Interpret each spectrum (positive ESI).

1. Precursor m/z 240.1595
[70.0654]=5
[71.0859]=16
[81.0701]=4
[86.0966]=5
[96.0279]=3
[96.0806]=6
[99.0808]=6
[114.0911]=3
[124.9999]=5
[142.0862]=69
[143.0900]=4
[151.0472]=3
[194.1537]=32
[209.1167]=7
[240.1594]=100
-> Likely formula C13H21NO3 ([M+H]+, ion C13H22NO3+). Class: Carboxylic acids and derivatives. tR 4.0 min.
Fragment ions: 240.1594: C13H22NO3+ precursor | 209.1167: C12H17O3+ loss of CH5N | 194.1537: C12H20NO+ loss of CH2O2 | 142.0862: C7H12NO2+ loss of C6H10O | 114.0911: C6H12NO+ | 99.0808: C6H11O+ | 96.0806: C6H10N+ | 86.0966: C5H12N+ | 81.0701: C6H9+ | 71.0859: C5H11+ | 70.0654: C4H8N+

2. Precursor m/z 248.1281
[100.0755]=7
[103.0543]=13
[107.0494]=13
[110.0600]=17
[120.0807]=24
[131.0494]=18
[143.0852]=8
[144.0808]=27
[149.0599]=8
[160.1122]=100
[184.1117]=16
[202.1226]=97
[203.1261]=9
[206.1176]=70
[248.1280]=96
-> Likely formula C14H17NO3 ([M+H]+, ion C14H18NO3+). Class: Carboxylic acids and derivatives. tR 4.0 min.
Fragment ions: 248.1280: C14H18NO3+ precursor | 206.1176: C12H16NO2+ loss of C2H2O | 202.1226: C13H16NO+ loss of CH2O2 | 184.1117: C13H14N+ loss of CH2O2 + H2O | 160.1122: C11H14N+ loss of C3H4O3 | 149.0599: C9H9O2+ loss of C5H9NO | 144.0808: C10H10N+ | 143.0852: C11H11+ | 131.0494: C9H7O+ | 120.0807: C8H10N+ | 110.0600: C6H8NO+ | 107.0494: C7H7O+ | 103.0543: C8H7+ | 100.0755: C5H10NO+
Possible structures for C14H17NO3 [M+H]+ (probability): 2-(4-oxopent-2-en-2-ylamino)-3-phenylpropanoic acid, CC(=O)C=C(C)NC(Cc1ccccc1)C(=O)O, p=0.44 | not listed, p=0.56

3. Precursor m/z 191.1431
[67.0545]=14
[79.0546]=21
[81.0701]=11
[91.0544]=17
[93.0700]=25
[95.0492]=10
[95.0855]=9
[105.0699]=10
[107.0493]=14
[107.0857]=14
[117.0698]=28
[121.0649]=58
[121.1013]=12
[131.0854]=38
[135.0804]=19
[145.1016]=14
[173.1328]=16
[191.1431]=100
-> Ion formula C13H19O+; adduct and structure open. tR 4.0 min.
Fragment ions: 191.1431: C13H19O+ precursor | 173.1328: C13H17+ loss of H2O | 145.1016: C11H13+ loss of C2H6O | 135.0804: C9H11O+ loss of C4H8 | 131.0854: C10H11+ loss of C3H8O | 121.1013: C9H13+ loss of C4H6O | 121.0649: C8H9O+ loss of C5H10 | 117.0698: C9H9+ loss of C4H10O | 107.0857: C8H11+ loss of C5H8O | 107.0493: C7H7O+ loss of C6H12 | 105.0699: C8H9+ loss of C5H10O | 95.0855: C7H11+ loss of C6H8O | 95.0492: C6H7O+ loss of C7H12 | 93.0700: C7H9+ loss of C6H10O | 91.0544: C7H7+ | 81.0701: C6H9+ | 79.0546: C6H7+ | 67.0545: C5H7+

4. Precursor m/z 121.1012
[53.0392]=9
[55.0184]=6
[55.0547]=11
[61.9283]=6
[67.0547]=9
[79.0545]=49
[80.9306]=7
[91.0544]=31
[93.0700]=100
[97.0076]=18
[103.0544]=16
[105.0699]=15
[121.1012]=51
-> Ion formula C9H13+; adduct and structure open. tR 4.0 min.
Fragment ions: 121.1012: C9H13+ precursor | 105.0699: C8H9+ loss of CH4 | 93.0700: C7H9+ loss of C2H4 | 91.0544: C7H7+ loss of C2H6 | 79.0545: C6H7+ loss of C3H6 | 67.0547: C5H7+ loss of C4H6 | 55.0547: C4H7+ loss of C5H6 | 53.0392: C4H5+ loss of C5H8

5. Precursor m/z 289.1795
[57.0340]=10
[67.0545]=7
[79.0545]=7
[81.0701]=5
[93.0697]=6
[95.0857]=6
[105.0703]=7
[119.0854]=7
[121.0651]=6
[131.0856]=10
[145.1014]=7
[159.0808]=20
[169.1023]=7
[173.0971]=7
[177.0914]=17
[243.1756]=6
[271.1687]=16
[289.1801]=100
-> Ion formula C18H25O3+; adduct and structure open. tR 4.0 min.
Fragment ions: 289.1801: C18H25O3+ precursor | 271.1687: C18H23O2+ loss of H2O | 177.0914: C11H13O2+ | 159.0808: C11H11O+ | 145.1014: C11H13+ | 131.0856: C10H11+ | 121.0651: C8H9O+ | 119.0854: C9H11+ | 105.0703: C8H9+ | 95.0857: C7H11+ | 93.0697: C7H9+ | 81.0701: C6H9+ | 79.0545: C6H7+ | 67.0545: C5H7+ | 57.0340: C3H5O+

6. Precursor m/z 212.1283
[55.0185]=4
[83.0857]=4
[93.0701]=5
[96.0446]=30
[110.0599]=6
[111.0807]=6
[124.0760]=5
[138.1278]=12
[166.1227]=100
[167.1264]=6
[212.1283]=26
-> Ion formula C11H18NO3+; adduct and structure open. tR 4.1 min.
Fragment ions: 212.1283: C11H18NO3+ precursor | 166.1227: C10H16NO+ loss of CH2O2 | 138.1278: C9H16N+ loss of C2H2O3 | 124.0760: C7H10NO+ loss of C4H8O2 | 111.0807: C7H11O+ | 110.0599: C6H8NO+ | 96.0446: C5H6NO+ | 93.0701: C7H9+ | 83.0857: C6H11+ | 55.0185: C3H3O+

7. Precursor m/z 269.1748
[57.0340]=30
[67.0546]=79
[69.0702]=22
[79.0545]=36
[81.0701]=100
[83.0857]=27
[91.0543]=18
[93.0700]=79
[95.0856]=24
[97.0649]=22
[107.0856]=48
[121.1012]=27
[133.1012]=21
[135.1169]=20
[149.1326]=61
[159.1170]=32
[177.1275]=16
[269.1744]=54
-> Ion formula C15H25O4+; adduct and structure open. tR 4.1 min.
Fragment ions: 269.1744: C15H25O4+ precursor | 177.1275: C12H17O+ loss of C3H8O3 | 159.1170: C12H15+ | 149.1326: C11H17+ | 135.1169: C10H15+ | 133.1012: C10H13+ | 121.1012: C9H13+ | 107.0856: C8H11+ | 97.0649: C6H9O+ | 95.0856: C7H11+ | 93.0700: C7H9+ | 91.0543: C7H7+ | 83.0857: C6H11+ | 81.0701: C6H9+ | 79.0545: C6H7+ | 69.0702: C5H9+ | 67.0546: C5H7+ | 57.0340: C3H5O+

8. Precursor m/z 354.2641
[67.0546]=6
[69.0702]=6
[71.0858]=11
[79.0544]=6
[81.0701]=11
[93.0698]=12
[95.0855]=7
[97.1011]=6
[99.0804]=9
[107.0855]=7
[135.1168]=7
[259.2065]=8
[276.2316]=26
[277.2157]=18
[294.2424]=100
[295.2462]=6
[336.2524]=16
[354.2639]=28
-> Ion formula C20H36NO4+; adduct and structure open. tR 4.2 min.
Fragment ions: 354.2639: C20H36NO4+ precursor | 336.2524: C20H34NO3+ loss of H2O | 294.2424: C18H32NO2+ loss of C2H4O2 | 277.2157: C18H29O2+ loss of C2H7NO2 | 276.2316: C18H30NO+ loss of C2H6O3 | 259.2065: C18H27O+ loss of C2H9NO3 | 135.1168: C10H15+ | 107.0855: C8H11+ | 99.0804: C6H11O+ | 97.1011: C7H13+ | 95.0855: C7H11+ | 93.0698: C7H9+ | 81.0701: C6H9+ | 79.0544: C6H7+ | 71.0858: C5H11+ | 69.0702: C5H9+ | 67.0546: C5H7+

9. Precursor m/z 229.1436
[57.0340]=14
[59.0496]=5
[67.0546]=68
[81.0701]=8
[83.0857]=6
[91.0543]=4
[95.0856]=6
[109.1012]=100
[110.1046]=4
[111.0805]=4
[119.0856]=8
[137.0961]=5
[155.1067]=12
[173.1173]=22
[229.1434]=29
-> Likely formula C12H20O4 ([M+H]+, ion C12H21O4+). tR 4.2 min.
Fragment ions: 229.1434: C12H21O4+ precursor | 173.1173: C9H17O3+ loss of C3H4O | 155.1067: C9H15O2+ loss of C3H6O2 | 137.0961: C9H13O+ loss of C3H8O3 | 119.0856: C9H11+ | 111.0805: C7H11O+ | 109.1012: C8H13+ | 95.0856: C7H11+ | 91.0543: C7H7+ | 83.0857: C6H11+ | 81.0701: C6H9+ | 67.0546: C5H7+ | 59.0496: C3H7O+ | 57.0340: C3H5O+

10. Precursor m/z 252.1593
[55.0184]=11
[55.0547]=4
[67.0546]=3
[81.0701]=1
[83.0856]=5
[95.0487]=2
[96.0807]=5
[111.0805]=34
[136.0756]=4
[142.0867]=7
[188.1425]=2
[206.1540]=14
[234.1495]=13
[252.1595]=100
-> Likely formula C14H21NO3 ([M+H]+, ion C14H22NO3+). tR 4.3 min.
Fragment ions: 252.1595: C14H22NO3+ precursor | 234.1495: C14H20NO2+ loss of H2O | 206.1540: C13H20NO+ loss of CH2O2 | 188.1425: C13H18N+ loss of CH2O2 + H2O | 142.0867: C7H12NO2+ | 136.0756: C8H10NO+ | 111.0805: C7H11O+ | 96.0807: C6H10N+ | 95.0487: C6H7O+ | 83.0856: C6H11+ | 81.0701: C6H9+ | 67.0546: C5H7+ | 55.0547: C4H7+ | 55.0184: C3H3O+

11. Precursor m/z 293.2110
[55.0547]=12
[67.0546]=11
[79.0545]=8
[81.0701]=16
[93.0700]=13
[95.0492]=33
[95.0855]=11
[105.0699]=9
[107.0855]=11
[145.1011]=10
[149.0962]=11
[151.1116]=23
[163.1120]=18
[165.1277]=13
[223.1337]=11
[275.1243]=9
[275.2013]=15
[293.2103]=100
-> Ion formula C18H29O3+; adduct and structure open. tR 4.3 min.
Fragment ions: 293.2103: C18H29O3+ precursor | 275.2013: C18H27O2+ loss of H2O | 223.1337: C13H19O3+ loss of C5H10 | 165.1277: C11H17O+ | 163.1120: C11H15O+ | 151.1116: C10H15O+ | 149.0962: C10H13O+ | 145.1011: C11H13+ | 107.0855: C8H11+ | 105.0699: C8H9+ | 95.0855: C7H11+ | 95.0492: C6H7O+ | 93.0700: C7H9+ | 81.0701: C6H9+ | 79.0545: C6H7+ | 67.0546: C5H7+ | 55.0547: C4H7+

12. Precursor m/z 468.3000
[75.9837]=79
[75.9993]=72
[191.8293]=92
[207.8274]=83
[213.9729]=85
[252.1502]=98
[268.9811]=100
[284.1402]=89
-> Unknown. tR 4.4 min.

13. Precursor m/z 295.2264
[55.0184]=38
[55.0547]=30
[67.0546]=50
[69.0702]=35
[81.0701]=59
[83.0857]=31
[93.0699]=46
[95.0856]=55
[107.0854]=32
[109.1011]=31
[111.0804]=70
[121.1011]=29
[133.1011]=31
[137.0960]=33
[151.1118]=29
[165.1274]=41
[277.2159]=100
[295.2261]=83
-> Ion formula C18H31O3+; adduct and structure open. tR 4.4 min.
Fragment ions: 295.2261: C18H31O3+ precursor | 277.2159: C18H29O2+ loss of H2O | 165.1274: C11H17O+ | 151.1118: C10H15O+ | 137.0960: C9H13O+ | 133.1011: C10H13+ | 121.1011: C9H13+ | 111.0804: C7H11O+ | 109.1011: C8H13+ | 107.0854: C8H11+ | 95.0856: C7H11+ | 93.0699: C7H9+ | 83.0857: C6H11+ | 81.0701: C6H9+ | 69.0702: C5H9+ | 67.0546: C5H7+ | 55.0547: C4H7+ | 55.0184: C3H3O+

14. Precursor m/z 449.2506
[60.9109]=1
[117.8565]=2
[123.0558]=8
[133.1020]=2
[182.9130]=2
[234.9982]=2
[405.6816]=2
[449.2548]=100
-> No confident match or formula. tR 4.4 min.

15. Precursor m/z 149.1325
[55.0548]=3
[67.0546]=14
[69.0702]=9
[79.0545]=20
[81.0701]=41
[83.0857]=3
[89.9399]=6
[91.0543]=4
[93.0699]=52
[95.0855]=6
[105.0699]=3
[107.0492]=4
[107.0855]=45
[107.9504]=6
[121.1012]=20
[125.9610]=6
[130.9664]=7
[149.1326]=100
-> Ion formula C11H17+; adduct and structure open. tR 4.4 min.
Fragment ions: 149.1326: C11H17+ precursor | 121.1012: C9H13+ loss of C2H4 | 107.0855: C8H11+ loss of C3H6 | 105.0699: C8H9+ loss of C3H8 | 95.0855: C7H11+ loss of C4H6 | 93.0699: C7H9+ loss of C4H8 | 91.0543: C7H7+ loss of C4H10 | 83.0857: C6H11+ loss of C5H6 | 81.0701: C6H9+ loss of C5H8 | 79.0545: C6H7+ loss of C5H10 | 69.0702: C5H9+ loss of C6H8 | 67.0546: C5H7+ loss of C6H10 | 55.0548: C4H7+ loss of C7H10

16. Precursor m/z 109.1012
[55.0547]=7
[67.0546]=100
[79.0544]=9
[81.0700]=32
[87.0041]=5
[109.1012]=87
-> Ion formula C8H13+; adduct and structure open. tR 4.4 min.
Fragment ions: 109.1012: C8H13+ precursor | 81.0700: C6H9+ loss of C2H4 | 79.0544: C6H7+ loss of C2H6 | 67.0546: C5H7+ loss of C3H6 | 55.0547: C4H7+ loss of C4H6

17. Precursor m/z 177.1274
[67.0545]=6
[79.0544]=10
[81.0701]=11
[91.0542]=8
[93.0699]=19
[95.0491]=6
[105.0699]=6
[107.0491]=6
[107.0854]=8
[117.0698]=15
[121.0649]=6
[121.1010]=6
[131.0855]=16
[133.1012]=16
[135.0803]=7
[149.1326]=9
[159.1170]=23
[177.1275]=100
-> Ion formula C12H17O+; adduct and structure open. tR 4.4 min.
Fragment ions: 177.1275: C12H17O+ precursor | 159.1170: C12H15+ loss of H2O | 149.1326: C11H17+ loss of CO | 135.0803: C9H11O+ loss of C3H6 | 133.1012: C10H13+ loss of C2H4O | 131.0855: C10H11+ loss of C2H6O | 121.1010: C9H13+ loss of C3H4O | 121.0649: C8H9O+ loss of C4H8 | 117.0698: C9H9+ loss of C3H8O | 107.0854: C8H11+ loss of C4H6O | 107.0491: C7H7O+ loss of C5H10 | 105.0699: C8H9+ loss of C4H8O | 95.0491: C6H7O+ loss of C6H10 | 93.0699: C7H9+ loss of C5H8O | 91.0542: C7H7+ loss of C5H10O | 81.0701: C6H9+ loss of C6H8O | 79.0544: C6H7+ loss of C6H10O | 67.0545: C5H7+

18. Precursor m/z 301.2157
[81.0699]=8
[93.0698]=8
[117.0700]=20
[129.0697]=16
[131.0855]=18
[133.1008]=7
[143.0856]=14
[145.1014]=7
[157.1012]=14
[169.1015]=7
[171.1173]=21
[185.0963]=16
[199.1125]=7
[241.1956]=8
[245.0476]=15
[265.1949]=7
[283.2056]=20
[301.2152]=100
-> Ion formula C20H29O2+; adduct and structure open. tR 4.4 min.
Fragment ions: 301.2152: C20H29O2+ precursor | 283.2056: C20H27O+ loss of H2O | 265.1949: C20H25+ loss of 2 H2O | 241.1956: C18H25+ loss of C2H4O2 | 199.1125: C14H15O+ | 185.0963: C13H13O+ | 171.1173: C13H15+ | 169.1015: C13H13+ | 157.1012: C12H13+ | 145.1014: C11H13+ | 143.0856: C11H11+ | 133.1008: C10H13+ | 131.0855: C10H11+ | 129.0697: C10H9+ | 117.0700: C9H9+ | 93.0698: C7H9+ | 81.0699: C6H9+

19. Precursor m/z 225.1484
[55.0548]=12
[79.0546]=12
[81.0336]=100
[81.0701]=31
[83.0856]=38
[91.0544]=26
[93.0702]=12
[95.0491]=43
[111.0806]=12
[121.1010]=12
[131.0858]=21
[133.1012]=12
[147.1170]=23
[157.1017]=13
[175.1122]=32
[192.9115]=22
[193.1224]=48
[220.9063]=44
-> Likely formula C13H20O3 ([M+H]+, ion C13H21O3+). tR 4.4 min.
Fragment ions: 193.1224: C12H17O2+ loss of CH4O | 175.1122: C12H15O+ loss of CH6O2 | 157.1017: C12H13+ loss of CH8O3 | 147.1170: C11H15+ loss of C2H6O3 | 133.1012: C10H13+ loss of C3H8O3 | 131.0858: C10H11+ loss of C3H10O3 | 121.1010: C9H13+ | 111.0806: C7H11O+ | 95.0491: C6H7O+ | 93.0702: C7H9+ | 91.0544: C7H7+ | 83.0856: C6H11+ | 81.0701: C6H9+ | 81.0336: C5H5O+ | 79.0546: C6H7+ | 55.0548: C4H7+
Possible structures for C13H20O3 [M+H]+ (probability): methyl 8-(furan-2-yl)octanoate, COC(=O)CCCCCCCc1ccco1, p=0.28 | 1-(furan-2-yl)-6-methoxy-6-methylheptan-3-one, COC(C)(C)CCC(=O)CCc1ccco1, p=0.04 | not listed, p=0.68

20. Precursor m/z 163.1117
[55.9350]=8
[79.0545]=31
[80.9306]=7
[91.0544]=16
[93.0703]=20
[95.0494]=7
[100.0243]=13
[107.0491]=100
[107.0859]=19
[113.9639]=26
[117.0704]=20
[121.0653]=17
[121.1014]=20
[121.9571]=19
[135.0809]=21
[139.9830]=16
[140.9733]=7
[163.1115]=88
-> Ion formula C11H15O+; adduct and structure open. tR 4.5 min.
Fragment ions: 163.1115: C11H15O+ precursor | 135.0809: C9H11O+ loss of C2H4 | 121.1014: C9H13+ loss of C2H2O | 121.0653: C8H9O+ loss of C3H6 | 117.0704: C9H9+ loss of C2H6O | 107.0859: C8H11+ loss of C3H4O | 107.0491: C7H7O+ loss of C4H8 | 95.0494: C6H7O+ loss of C5H8 | 93.0703: C7H9+ loss of C4H6O | 91.0544: C7H7+ loss of C4H8O | 79.0545: C6H7+ loss of C5H8O

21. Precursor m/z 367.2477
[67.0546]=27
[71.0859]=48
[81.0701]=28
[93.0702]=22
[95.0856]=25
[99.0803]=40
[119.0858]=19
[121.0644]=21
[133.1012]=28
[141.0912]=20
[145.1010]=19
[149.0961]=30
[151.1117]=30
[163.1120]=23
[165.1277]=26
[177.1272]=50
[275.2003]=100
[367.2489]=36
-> Likely formula C21H34O5 ([M+H]+, ion C21H35O5+). tR 4.5 min.
Fragment ions: 367.2489: C21H35O5+ precursor | 275.2003: C18H27O2+ loss of C3H8O3 | 177.1272: C12H17O+ | 165.1277: C11H17O+ | 163.1120: C11H15O+ | 151.1117: C10H15O+ | 149.0961: C10H13O+ | 145.1010: C11H13+ | 141.0912: C8H13O2+ | 133.1012: C10H13+ | 121.0644: C8H9O+ | 119.0858: C9H11+ | 99.0803: C6H11O+ | 95.0856: C7H11+ | 93.0702: C7H9+ | 81.0701: C6H9+ | 71.0859: C5H11+ | 67.0546: C5H7+

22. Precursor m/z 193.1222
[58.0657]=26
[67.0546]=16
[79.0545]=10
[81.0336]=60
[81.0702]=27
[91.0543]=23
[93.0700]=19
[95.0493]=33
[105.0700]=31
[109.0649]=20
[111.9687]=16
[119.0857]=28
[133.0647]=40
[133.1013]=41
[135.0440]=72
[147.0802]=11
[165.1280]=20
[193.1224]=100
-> Ion formula C12H17O2+; adduct and structure open. tR 4.5 min.
Fragment ions: 193.1224: C12H17O2+ precursor | 165.1280: C11H17O+ loss of CO | 147.0802: C10H11O+ loss of C2H6O | 135.0440: C8H7O2+ loss of C4H10 | 133.1013: C10H13+ loss of C2H4O2 | 133.0647: C9H9O+ loss of C3H8O | 119.0857: C9H11+ loss of C3H6O2 | 109.0649: C7H9O+ loss of C5H8O | 105.0700: C8H9+ loss of C4H8O2 | 95.0493: C6H7O+ loss of C6H10O | 93.0700: C7H9+ | 91.0543: C7H7+ | 81.0702: C6H9+ | 81.0336: C5H5O+ | 79.0545: C6H7+ | 67.0546: C5H7+
Possible structures for C12H18O3 [M+H-H2O]+ (probability): 2-furan-octanoic acid, O=C(O)CCCCCCCc1ccco1, p=0.46 | Jasmonic acid, CCC=CCC1C(=O)CCC1CC(=O)O, p=0.05 | not listed, p=0.49

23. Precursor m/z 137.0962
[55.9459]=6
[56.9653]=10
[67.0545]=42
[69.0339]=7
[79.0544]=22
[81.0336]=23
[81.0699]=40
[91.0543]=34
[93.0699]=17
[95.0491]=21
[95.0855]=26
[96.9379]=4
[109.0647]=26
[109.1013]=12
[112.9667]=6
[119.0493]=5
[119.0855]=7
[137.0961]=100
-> Ion formula C9H13O+; adduct and structure open. tR 4.6 min.
Fragment ions: 137.0961: C9H13O+ precursor | 119.0855: C9H11+ loss of H2O | 109.1013: C8H13+ loss of CO | 109.0647: C7H9O+ loss of C2H4 | 95.0855: C7H11+ loss of C2H2O | 95.0491: C6H7O+ loss of C3H6 | 93.0699: C7H9+ loss of C2H4O | 91.0543: C7H7+ loss of C2H6O | 81.0699: C6H9+ loss of C3H4O | 81.0336: C5H5O+ loss of C4H8 | 79.0544: C6H7+ loss of C3H6O | 69.0339: C4H5O+ loss of C5H8 | 67.0545: C5H7+ loss of C4H6O

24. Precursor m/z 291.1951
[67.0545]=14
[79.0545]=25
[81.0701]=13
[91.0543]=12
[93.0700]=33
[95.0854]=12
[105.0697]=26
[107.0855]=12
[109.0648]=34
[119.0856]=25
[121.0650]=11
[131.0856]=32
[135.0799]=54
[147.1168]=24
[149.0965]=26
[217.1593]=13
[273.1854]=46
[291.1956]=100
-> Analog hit: FA 18:2;O3 | [M+H-2H2O]+ | delta -2.0157 | -H2. Ion formula C18H27O3+. The link is tentative. tR 4.6 min.
Fragment ions: 291.1956: C18H27O3+ precursor | 273.1854: C18H25O2+ loss of H2O | 149.0965: C10H13O+ | 147.1168: C11H15+ | 135.0799: C9H11O+ | 131.0856: C10H11+ | 121.0650: C8H9O+ | 119.0856: C9H11+ | 109.0648: C7H9O+ | 107.0855: C8H11+ | 105.0697: C8H9+ | 95.0854: C7H11+ | 93.0700: C7H9+ | 91.0543: C7H7+ | 81.0701: C6H9+ | 79.0545: C6H7+ | 67.0545: C5H7+

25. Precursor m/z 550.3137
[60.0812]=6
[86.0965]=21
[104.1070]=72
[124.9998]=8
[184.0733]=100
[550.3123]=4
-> Ion formula C26H49NO9P+; adduct and structure open. Class: Glycerophospholipids. tR 4.6 min.
Fragment ions: 550.3123: C26H49NO9P+ precursor | 184.0733: C5H15NO4P+ | 124.9998: C2H6O4P+ | 104.1070: C5H14NO+ | 86.0965: C5H12N+ | 60.0812: C3H10N+

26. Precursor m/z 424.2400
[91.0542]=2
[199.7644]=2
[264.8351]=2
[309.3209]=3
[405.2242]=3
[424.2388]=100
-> No confident match or formula. tR 4.6 min.

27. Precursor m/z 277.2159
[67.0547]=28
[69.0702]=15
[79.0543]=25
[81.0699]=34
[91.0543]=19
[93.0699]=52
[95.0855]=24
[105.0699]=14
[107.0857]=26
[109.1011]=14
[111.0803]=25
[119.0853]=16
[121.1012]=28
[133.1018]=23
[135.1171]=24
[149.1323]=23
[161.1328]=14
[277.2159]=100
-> Ion formula C18H29O2+; adduct and structure open. Class: Fatty Acyls. tR 4.6 min.
Fragment ions: 277.2159: C18H29O2+ precursor | 161.1328: C12H17+ | 149.1323: C11H17+ | 135.1171: C10H15+ | 133.1018: C10H13+ | 121.1012: C9H13+ | 119.0853: C9H11+ | 111.0803: C7H11O+ | 109.1011: C8H13+ | 107.0857: C8H11+ | 105.0699: C8H9+ | 95.0855: C7H11+ | 93.0699: C7H9+ | 91.0543: C7H7+ | 81.0699: C6H9+ | 79.0543: C6H7+ | 69.0702: C5H9+ | 67.0547: C5H7+

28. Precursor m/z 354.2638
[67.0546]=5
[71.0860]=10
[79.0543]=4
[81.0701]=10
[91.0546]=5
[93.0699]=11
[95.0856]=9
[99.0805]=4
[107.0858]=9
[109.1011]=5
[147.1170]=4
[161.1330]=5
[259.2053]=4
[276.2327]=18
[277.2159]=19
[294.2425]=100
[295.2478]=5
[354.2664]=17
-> Ion formula C20H36NO4+; adduct and structure open. tR 4.7 min.
Fragment ions: 354.2664: C20H36NO4+ precursor | 294.2425: C18H32NO2+ loss of C2H4O2 | 277.2159: C18H29O2+ loss of C2H7NO2 | 276.2327: C18H30NO+ loss of C2H6O3 | 259.2053: C18H27O+ loss of C2H9NO3 | 161.1330: C12H17+ | 147.1170: C11H15+ | 109.1011: C8H13+ | 107.0858: C8H11+ | 99.0805: C6H11O+ | 95.0856: C7H11+ | 93.0699: C7H9+ | 91.0546: C7H7+ | 81.0701: C6H9+ | 79.0543: C6H7+ | 71.0860: C5H11+ | 67.0546: C5H7+

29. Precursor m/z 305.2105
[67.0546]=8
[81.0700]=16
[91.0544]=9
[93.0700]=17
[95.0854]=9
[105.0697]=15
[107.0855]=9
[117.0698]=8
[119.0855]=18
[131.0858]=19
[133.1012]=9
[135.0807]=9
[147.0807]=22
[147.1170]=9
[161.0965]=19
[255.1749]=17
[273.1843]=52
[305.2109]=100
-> Ion formula C19H29O3+; adduct and structure open. tR 4.7 min.
Fragment ions: 305.2109: C19H29O3+ precursor | 273.1843: C18H25O2+ loss of CH4O | 255.1749: C18H23O+ loss of CH6O2 | 161.0965: C11H13O+ | 147.1170: C11H15+ | 147.0807: C10H11O+ | 135.0807: C9H11O+ | 133.1012: C10H13+ | 131.0858: C10H11+ | 119.0855: C9H11+ | 117.0698: C9H9+ | 107.0855: C8H11+ | 105.0697: C8H9+ | 95.0854: C7H11+ | 93.0700: C7H9+ | 91.0544: C7H7+ | 81.0700: C6H9+ | 67.0546: C5H7+

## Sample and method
Source: Mus musculus
Mass spectrometer: Q Exactive
Sample: material: kidney; extract: methanol-water (1:1); sex: female; method: C18 reverse phase, positive ESI, Q Exactive
Project: ABX 3D Mouse Plates 17-21
Accession: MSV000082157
